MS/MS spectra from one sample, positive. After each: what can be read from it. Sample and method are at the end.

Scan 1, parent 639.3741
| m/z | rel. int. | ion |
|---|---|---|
| 211.1217 | 156 | C14H15N2+ |
| 212.1278 | 49 |  |
| 225.1387 | 76 | C15H17N2+ |
| 231.1109 | 47 | C13H15N2O2+ |
| 269.1279 | 55 | C16H17N2O2+ |
| 270.1342 | 64 |  |
| 271.1442 | 43 | C16H19N2O2+ |
| 283.1444 | 51 |  |
| 285.1582 | 197 | C17H21N2O2+ |
| 289.1542 | 42 | C16H21N2O3+ |
| 301.1541 | 167 | C17H21N2O3+ |
| 329.1505 | 63 |  |
| 333.1811 | 63 |  |
| 343.1661 | 205 |  |
| 344.1723 | 553 | C19H24N2O4+• |
| 345.1753 | 120 |  |
| 468.2485 | 714 |  |
| 469.2518 | 217 |  |
| 593.3334 | 999 | C33H45N4O6+ |
| 594.3367 | 327 |  |
| 595.3389 | 58 |  |
| 639.3746 | 87 | C35H51N4O7+ (precursor) |
Result: Ion C35H51N4O7+, likely [M+H]+ of C35H50N4O7; structure open. RT 3.0 min.

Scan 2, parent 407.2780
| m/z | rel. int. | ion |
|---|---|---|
| 95.0847 | 205 | C7H11+ |
| 105.0668 | 372 |  |
| 115.0535 | 190 | C9H7+ |
| 121.1029 | 179 |  |
| 131.0852 | 267 | C10H11+ |
| 133.0998 | 410 | C10H13+ |
| 145.1013 | 349 | C11H13+ |
| 157.1011 | 357 | C12H13+ |
| 197.1283 | 199 |  |
| 211.1448 | 179 |  |
| 213.1591 | 460 |  |
| 227.1420 | 231 |  |
| 271.1774 | 173 |  |
| 307.2413 | 328 | C23H31+ |
| 325.2501 | 999 | C23H33O+ |
| 326.2551 | 223 |  |
| 336.2437 | 217 | C24H32O+• |
| 353.2495 | 451 |  |
| 354.2505 | 214 |  |
| 371.2548 | 891 | C24H35O3+ |
| 372.2640 | 354 | C24H36O3+• |
| 389.2676 | 943 | C24H37O4+ |
Result: Composition C24H39O5+; not identified further. RT 3.2 min.
Possible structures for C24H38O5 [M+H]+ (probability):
  0.10 3-alpha-7-beta-12-keto, CC(CCC(=O)O)C1CCC2C3C(O)CC4CC(O)CCC4(C)C3CC(=O)C12C
  0.04 3alpha,12beta-Dihydroxy-11-oxo-5beta-cholan-24-oic Acid, CC(CCC(=O)O)C1CCC2C3CCC4CC(O)CCC4(C)C3C(=O)C(O)C12C
  0.03 3alpha,9alpha-Dihydroxy-11-oxo-5beta-cholan-24-oic Acid, CC(CCC(=O)O)C1CCC2C3CCC4CC(O)CCC4(C)C3(O)C(=O)CC12C
  0.83 none of these

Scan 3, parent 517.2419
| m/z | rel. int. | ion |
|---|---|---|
| 95.0479 | 322 | C6H7O+ |
| 185.0950 | 605 | C13H13O+ |
| 187.1103 | 209 | C13H15O+ |
| 199.1102 | 248 | C14H15O+ |
| 201.1282 | 240 |  |
| 231.1014 | 230 | C14H15O3+ |
| 245.1169 | 999 | C15H17O3+ |
| 283.1301 | 338 |  |
| 297.1465 | 212 | C19H21O3+ |
| 333.1832 | 289 | C23H25O2+ |
| 351.1944 | 566 | C23H27O3+ |
| 361.1805 | 264 |  |
| 375.1955 | 243 | C25H27O3+ |
| 379.1902 | 582 | C24H27O4+ |
| 393.2027 | 258 | C25H29O4+ |
| 397.1992 | 614 | C24H29O5+ |
| 403.1859 | 252 |  |
| 415.2095 | 228 | C24H31O6+ |
| 421.1992 | 635 | C26H29O5+ |
| 439.2101 | 745 | C26H31O6+ |
| 457.2224 | 262 |  |
| 517.2433 | 341 | C28H37O9+ (precursor) |
Result: Ion C28H37O9+, likely [M+H]+ of C28H36O9; structure open. RT 3.2 min.

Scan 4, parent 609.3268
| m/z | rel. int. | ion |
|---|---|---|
| 83.0842 | 52 | C6H11+ |
| 126.0905 | 44 | C7H12NO+ |
| 180.1011 | 64 | C10H14NO2+ |
| 211.1239 | 43 |  |
| 225.1391 | 39 |  |
| 271.1432 | 72 | C16H19N2O2+ |
| 289.1559 | 53 |  |
| 317.1495 | 206 | C17H21N2O4+ |
| 318.1524 | 39 |  |
| 331.1639 | 235 | C18H23N2O4+ |
| 332.1652 | 40 |  |
| 343.1628 | 148 | C19H23N2O4+ |
| 466.2358 | 42 | C31H32NO3+ |
| 468.2506 | 35 | C31H34NO3+ |
| 484.2420 | 783 | C26H34N3O6+ |
| 485.2474 | 225 |  |
| 486.2569 | 214 | C26H36N3O6+ |
| 487.2600 | 45 |  |
| 589.3011 | 45 |  |
| 590.3063 | 51 |  |
| 607.3161 | 42 |  |
| 609.3273 | 999 | C33H45N4O7+ (precursor) |
Result: Ion C33H45N4O7+, likely [M+H]+ of C33H44N4O7; structure open. RT 3.3 min.

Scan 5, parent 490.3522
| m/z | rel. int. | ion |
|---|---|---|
| 79.0546 | 27 |  |
| 121.0657 | 32 |  |
| 121.1000 | 35 | C9H13+ |
| 147.1153 | 52 | C11H15+ |
| 159.1177 | 31 |  |
| 161.0954 | 47 | C11H13O+ |
| 161.1326 | 80 | C12H17+ |
| 255.2088 | 121 | C19H27+ |
| 256.2122 | 26 |  |
| 273.2191 | 93 | C19H29O+ |
| 383.2928 | 80 | C26H39O2+ |
| 412.3185 | 145 | C27H42NO2+ |
| 413.3157 | 35 |  |
| 430.3307 | 668 | C27H44NO3+ |
| 431.3356 | 163 |  |
| 472.3356 | 104 |  |
| 473.3415 | 35 |  |
| 487.2616 | 39 |  |
| 487.3009 | 23 |  |
| 487.3289 | 23 |  |
| 488.3310 | 49 |  |
| 490.3494 | 999 | C29H48NO5+ (precursor) |
Result: Ion C29H48NO5+, likely [M+H]+ of C29H47NO5; structure open. RT 3.4 min.
Possible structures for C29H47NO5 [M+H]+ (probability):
  0.15 CC(=O)OC1CC(CO)CNC12OC1CC3C4CCC5CC(O)CCC5(C)C4CCC3(C)C1C2C (in silico)
  0.03 CC(=O)OC1CCC2(C)C(CCC3C2CCC2(C)C3CC3OC4(NCC(CO)CC4O)C(C)C32)C1 (in silico)
  0.82 none of these

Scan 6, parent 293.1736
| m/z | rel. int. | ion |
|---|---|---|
| 87.0426 | 74 |  |
| 105.0688 | 66 | C8H9+ |
| 107.0802 | 58 |  |
| 123.1144 | 116 |  |
| 125.0542 | 166 |  |
| 125.0899 | 58 |  |
| 133.1036 | 92 |  |
| 137.0588 | 999 | C8H9O2+ |
| 138.0615 | 90 |  |
| 151.0367 | 79 |  |
| 158.1077 | 77 |  |
| 169.0989 | 63 |  |
| 173.1514 | 90 |  |
| 180.0235 | 71 |  |
| 181.0765 | 103 |  |
| 189.0163 | 58 |  |
| 207.0292 | 69 |  |
| 211.1205 | 66 |  |
| 220.0662 | 85 |  |
| 225.0962 | 111 |  |
| 237.0943 | 74 |  |
| 281.1417 | 108 |  |
Result: Composition C17H25O4+; not identified further. RT 3.4 min.
Possible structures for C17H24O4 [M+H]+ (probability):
  0.25 Gingerdione, CCCCCC(=O)CC(=O)CCc1ccc(O)c(OC)c1
  0.04 Cc1cc(O)cc2c1OC(C)(CCC=C(CO)CO)CC2
  0.71 none of these

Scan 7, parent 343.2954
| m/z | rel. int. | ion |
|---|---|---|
| 240.2318 | 999 | C15H30NO+ |
| 241.2352 | 163 |  |
| 343.2947 | 115 | C19H39N2O3+ (precursor) |
Result: Composition C19H39N2O3+; not identified further. RT 3.5 min.

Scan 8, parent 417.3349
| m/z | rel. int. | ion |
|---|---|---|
| 81.0708 | 122 |  |
| 93.0720 | 111 |  |
| 95.0833 | 89 |  |
| 105.0709 | 61 |  |
| 107.0840 | 113 | C8H11+ |
| 109.1007 | 61 | C8H13+ |
| 121.1031 | 56 |  |
| 123.1177 | 63 |  |
| 135.1149 | 165 |  |
| 137.1345 | 64 |  |
| 147.1141 | 121 |  |
| 149.1281 | 87 |  |
| 158.1077 | 63 |  |
| 159.1149 | 59 |  |
| 161.1321 | 105 | C12H17+ |
| 215.1781 | 57 | C16H23+ |
| 219.1702 | 55 |  |
| 339.2734 | 97 |  |
| 357.2770 | 999 | C24H37O2+ |
| 358.2844 | 250 | C24H38O2+• |
| 381.3155 | 58 |  |
| 415.2795 | 219 |  |
Result: Composition C27H45O3+; not identified further. RT 3.8 min.
Possible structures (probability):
  0.21 epoxy-7alpha-hydroxycholesterol, CC(CCC1OC1(C)C)C1CCC2C3C(O)C=C4CC(O)CCC4(C)C3CCC12C as [M+H]+
  0.16 Calcitriol, C=C1C(=CC=C2CCCC3(C)C2CCC3C(C)CCCC(C)(C)O)CC(O)CC1O as [M+H]+
  0.08 Secalciferol, C=C1CCC(O)CC1=CC=C1CCCC2(C)C1CCC2C(C)CCC(O)C(C)(C)O as [M+H]+
  0.06 3beta,7beta-Dihydroxy-5beta-cholestan-26-oic acid, CC(CCCC(C)C1CCC2C3C(O)CC4CC(O)CCC4(C)C3CCC12C)C(=O)O as [M+H-H2O]+
  0.05 Tacalcitol, C=C1C(=CC=C2CCCC3(C)C2CCC3C(C)CCC(O)C(C)C)CC(O)CC1O as [M+H]+
  0.44 none of these

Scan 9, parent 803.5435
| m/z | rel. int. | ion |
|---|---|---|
| 309.2563 | 29 |  |
| 355.2627 | 31 |  |
| 392.2462 | 54 |  |
| 392.2867 | 22 |  |
| 392.7486 | 22 |  |
| 401.2523 | 50 | C21H37O7+ |
| 401.7534 | 21 |  |
| 413.2660 | 999 |  |
| 414.2697 | 242 |  |
| 415.2732 | 29 |  |
| 429.2302 | 27 |  |
| 431.2766 | 32 |  |
| 447.2415 | 55 |  |
| 605.3970 | 141 | C33H58NaO8+ |
| 605.8973 | 101 |  |
| 606.3984 | 40 |  |
Result: Composition C48H76NaO8+; not identified further. Likely class: Steroids and steroid derivatives. RT 3.9 min.

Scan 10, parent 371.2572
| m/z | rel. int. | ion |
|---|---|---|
| 81.0678 | 105 |  |
| 128.0631 | 85 |  |
| 133.1014 | 127 | C10H13+ |
| 145.0998 | 374 | C11H13+ |
| 147.1152 | 495 | C11H15+ |
| 157.1024 | 106 |  |
| 159.1171 | 106 | C12H15+ |
| 161.1331 | 134 |  |
| 165.1267 | 88 | C11H17O+ |
| 183.1166 | 100 | C14H15+ |
| 197.1315 | 165 | C15H17+ |
| 199.1468 | 223 | C15H19+ |
| 211.1487 | 106 |  |
| 213.1628 | 138 | C16H21+ |
| 225.1619 | 85 | C17H21+ |
| 307.2399 | 168 | C23H31+ |
| 325.2526 | 999 | C23H33O+ |
| 326.2547 | 316 |  |
| 327.2644 | 99 |  |
| 335.2359 | 129 | C24H31O+ |
| 353.2453 | 185 | C24H33O2+ |
| 371.2578 | 621 | C24H35O3+ (precursor) |
Result: Composition C24H35O3+; not identified further. RT 3.9 min.
Possible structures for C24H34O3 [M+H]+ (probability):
  0.10 CC(CCC(=O)O)C1CCC2C3C=CC4C=CCCC4(C)C3CC(=O)C12C (in silico)
  0.04 3-Oxo-5beta-chola-8(14),11-dien-24-oic Acid, CC(CCC(=O)O)C1CCC2=C3CCC4CC(=O)CCC4(C)C3C=CC21C
  0.86 none of these

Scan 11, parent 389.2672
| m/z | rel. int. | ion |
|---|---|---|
| 145.1007 | 30 |  |
| 147.1159 | 50 | C11H15+ |
| 159.1158 | 20 |  |
| 307.2420 | 33 |  |
| 325.2513 | 437 | C23H33O+ |
| 326.2545 | 88 |  |
| 327.2639 | 24 |  |
| 335.2350 | 47 | C24H31O+ |
| 353.2462 | 219 | C24H33O2+ |
| 354.2494 | 40 |  |
| 355.2582 | 33 |  |
| 371.2570 | 999 | C24H35O3+ |
| 372.2600 | 232 |  |
| 373.2687 | 51 |  |
| 389.2687 | 61 | C24H37O4+ (precursor) |
Result: Composition C24H37O4+; not identified further. RT 4.0 min.

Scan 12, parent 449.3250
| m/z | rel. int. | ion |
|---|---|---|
| 91.0546 | 91 | C7H7+ |
| 93.0736 | 86 |  |
| 105.0688 | 201 | C8H9+ |
| 107.0916 | 99 |  |
| 119.0864 | 263 |  |
| 125.0950 | 99 | C8H13O+ |
| 128.0623 | 105 | C10H8+• |
| 129.0685 | 110 | C10H9+ |
| 131.0820 | 121 |  |
| 143.0808 | 102 |  |
| 145.1000 | 89 | C11H13+ |
| 157.1021 | 132 |  |
| 159.1159 | 183 | C12H15+ |
| 199.1379 | 86 |  |
| 214.1682 | 121 |  |
| 239.1835 | 118 |  |
| 253.1959 | 175 |  |
| 395.2932 | 999 | C27H39O2+ |
| 396.2950 | 97 |  |
| 413.3034 | 967 | C27H41O3+ |
| 414.3021 | 126 |  |
| 447.2811 | 110 |  |
Result: Composition C27H45O5+; not identified further. RT 4.0 min.
Possible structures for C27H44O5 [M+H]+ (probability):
  0.14 2-Deoxyecdysone, CC(C(O)CCC(C)(C)O)C1CCC2(O)C3=CC(=O)C4CC(O)CCC4(C)C3CCC12C
  0.11 CC(C)CC1(O)CC(C)C2C1C(=O)C1C3C(O)C(O)C4CC(O)CCC4(C)C3CCC12C
  0.08 22-Deoxyecdysone, CC(CCCC(C)(C)O)C1CCC2(O)C3=CC(=O)C4CC(O)C(O)CC4(C)C3CCC12C
  0.06 25-deoxyecdysone, CC(C)CCC(O)C(C)C1CCC2(O)C3=CC(=O)C4CC(O)C(O)CC4(C)C3CCC12C
  0.61 none of these

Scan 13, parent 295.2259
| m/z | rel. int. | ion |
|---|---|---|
| 81.0678 | 71 |  |
| 99.0792 | 61 | C6H11O+ |
| 135.1151 | 72 |  |
| 149.1329 | 52 |  |
| 151.1117 | 65 | C10H15O+ |
| 153.1270 | 39 |  |
| 161.1333 | 81 |  |
| 163.1439 | 46 |  |
| 165.1298 | 38 |  |
| 177.1245 | 62 |  |
| 179.1074 | 54 |  |
| 179.1431 | 508 | C12H19O+ |
| 180.1481 | 62 |  |
| 185.1366 | 37 |  |
| 241.1940 | 81 | C18H25+ |
| 264.1171 | 37 |  |
| 275.1838 | 52 |  |
| 277.2156 | 999 | C18H29O2+ |
| 278.2205 | 207 |  |
| 281.2454 | 39 |  |
| 293.2105 | 124 |  |
| 295.2247 | 128 | C18H31O3+ (precursor) |
Result: Ion C18H31O3+, likely [M+H]+ of C18H30O3; structure open. RT 4.9 min.

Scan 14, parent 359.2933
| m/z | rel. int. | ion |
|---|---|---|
| 81.0689 | 133 | C6H9+ |
| 93.0693 | 65 | C7H9+ |
| 95.0867 | 83 |  |
| 107.0843 | 67 | C8H11+ |
| 109.0998 | 83 | C8H13+ |
| 121.1006 | 110 | C9H13+ |
| 135.1161 | 139 | C10H15+ |
| 149.1317 | 235 | C11H17+ |
| 151.1118 | 67 | C10H15O+ |
| 163.1471 | 108 | C12H19+ |
| 177.1636 | 188 | C13H21+ |
| 181.1228 | 72 |  |
| 195.1376 | 164 | C12H19O2+ |
| 203.1795 | 61 | C15H23+ |
| 209.1512 | 107 |  |
| 217.1945 | 61 | C16H25+ |
| 245.2259 | 72 | C18H29+ |
| 249.1854 | 128 |  |
| 263.2004 | 63 | C17H27O2+ |
| 323.2744 | 144 |  |
| 341.2826 | 269 | C24H37O+ |
| 359.2937 | 999 | C24H39O2+ (precursor) |
Result: Composition C24H39O2+; not identified further. RT 5.0 min.

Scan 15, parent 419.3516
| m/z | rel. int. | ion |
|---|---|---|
| 81.0747 | 100 |  |
| 95.0846 | 115 | C7H11+ |
| 105.0698 | 117 | C8H9+ |
| 107.0809 | 130 |  |
| 109.1008 | 111 | C8H13+ |
| 121.1000 | 142 | C9H13+ |
| 135.1131 | 157 |  |
| 165.1342 | 91 |  |
| 171.1149 | 98 |  |
| 201.1665 | 91 |  |
| 211.1456 | 91 |  |
| 239.1823 | 100 |  |
| 241.1925 | 119 |  |
| 255.2107 | 94 |  |
| 299.2457 | 102 |  |
| 359.2913 | 111 | C24H39O2+ |
| 365.3199 | 251 | C27H41+ |
| 366.3200 | 106 |  |
| 383.3298 | 999 | C27H43O+ |
| 384.3326 | 230 |  |
| 401.3467 | 508 |  |
| 417.2648 | 223 |  |
Result: Composition C27H47O3+; not identified further. RT 5.1 min.

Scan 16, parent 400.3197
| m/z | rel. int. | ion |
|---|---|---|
| 81.0696 | 134 | C6H9+ |
| 93.0689 | 231 | C7H9+ |
| 95.0845 | 211 | C7H11+ |
| 107.0863 | 73 |  |
| 109.1005 | 185 | C8H13+ |
| 121.0993 | 144 |  |
| 135.1146 | 205 |  |
| 147.1188 | 80 |  |
| 149.1313 | 228 | C11H17+ |
| 159.1188 | 74 |  |
| 181.1188 | 185 |  |
| 189.1637 | 103 | C14H21+ |
| 195.1366 | 159 | C12H19O2+ |
| 203.1819 | 124 |  |
| 213.1601 | 88 |  |
| 245.2310 | 92 |  |
| 249.1808 | 73 |  |
| 323.2740 | 432 |  |
| 341.2812 | 254 | C24H37O+ |
| 342.2854 | 102 |  |
| 359.2921 | 999 | C24H39O2+ |
| 360.2970 | 229 |  |
Result: Composition C26H42NO2+; not identified further. RT 5.2 min.

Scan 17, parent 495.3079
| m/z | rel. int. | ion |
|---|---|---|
| 83.0449 | 67 |  |
| 97.1036 | 70 |  |
| 98.9822 | 677 |  |
| 109.1011 | 211 | C8H13+ |
| 110.1030 | 65 |  |
| 116.9959 | 63 |  |
| 121.0729 | 61 |  |
| 124.9962 | 76 |  |
| 133.1004 | 67 | C10H13+ |
| 155.0098 | 999 | C3H8O5P+ |
| 161.1277 | 59 |  |
| 173.0206 | 298 | C3H10O6P+ |
| 181.1007 | 65 | C14H13+ |
| 189.0501 | 63 |  |
| 229.0458 | 209 | C6H14O7P+ |
| 231.0562 | 59 |  |
| 305.2885 | 61 |  |
| 309.6805 | 61 |  |
| 323.2943 | 61 | C21H39O2+ |
| 441.3332 | 59 |  |
| 456.3608 | 70 |  |
| 457.3503 | 70 |  |
Result: Composition C24H48O8P+; not identified further. RT 5.2 min.

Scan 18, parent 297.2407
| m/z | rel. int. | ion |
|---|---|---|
| 81.0692 | 82 | C6H9+ |
| 95.0777 | 57 |  |
| 97.0679 | 70 |  |
| 99.0797 | 66 | C6H11O+ |
| 109.0993 | 157 |  |
| 123.1128 | 95 |  |
| 133.0985 | 61 |  |
| 147.1180 | 68 |  |
| 151.1461 | 75 |  |
| 163.1103 | 87 | C11H15O+ |
| 177.1690 | 61 |  |
| 223.1689 | 89 | C14H23O2+ |
| 239.1204 | 64 |  |
| 244.1357 | 55 |  |
| 246.1471 | 80 |  |
| 251.2351 | 59 | C17H31O+ |
| 252.2365 | 95 |  |
| 261.2231 | 130 |  |
| 266.1696 | 103 |  |
| 278.2179 | 61 |  |
| 279.2299 | 999 | C18H31O2+ |
| 280.2385 | 178 |  |
Result: Composition C18H33O3+; not identified further. RT 5.2 min.

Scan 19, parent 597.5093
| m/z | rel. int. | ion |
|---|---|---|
| 81.0692 | 73 | C6H9+ |
| 83.0848 | 44 | C6H11+ |
| 91.0544 | 20 |  |
| 95.0852 | 23 |  |
| 97.1013 | 90 | C7H13+ |
| 121.0997 | 33 |  |
| 123.1170 | 67 | C9H15+ |
| 133.1010 | 30 |  |
| 141.1267 | 113 | C9H17O+ |
| 142.1301 | 22 |  |
| 151.1124 | 29 |  |
| 235.2405 | 30 |  |
| 245.2255 | 69 | C18H29+ |
| 253.2536 | 34 |  |
| 263.2387 | 73 |  |
| 281.2470 | 66 | C18H33O2+ |
| 282.2423 | 20 |  |
| 299.2036 | 22 |  |
| 299.2578 | 999 | C18H35O3+ |
| 300.2621 | 126 |  |
| 301.2626 | 23 |  |
| 355.2659 | 37 |  |
Result: Composition C36H69O6+; not identified further. Likely class: Fatty Acyls. RT 5.7 min.

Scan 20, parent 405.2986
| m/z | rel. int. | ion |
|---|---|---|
| 123.0798 | 40 |  |
| 151.0747 | 999 | C9H11O2+ |
| 152.0778 | 71 |  |
| 177.0921 | 27 |  |
| 191.1057 | 200 | C12H15O2+ |
| 192.1086 | 46 |  |
| 205.1204 | 28 |  |
| 387.2884 | 119 | C25H39O3+ |
Result: Composition C25H41O4+; not identified further. RT 5.9 min.

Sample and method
Source: Homo sapiens
MS platform: maXis
Run details: method: reverse phase C18, ESI positive, maXis II; clinical group: liver cirrhosis; extract: methanol-water (1:1); material: feces
Study: twin study
Accession: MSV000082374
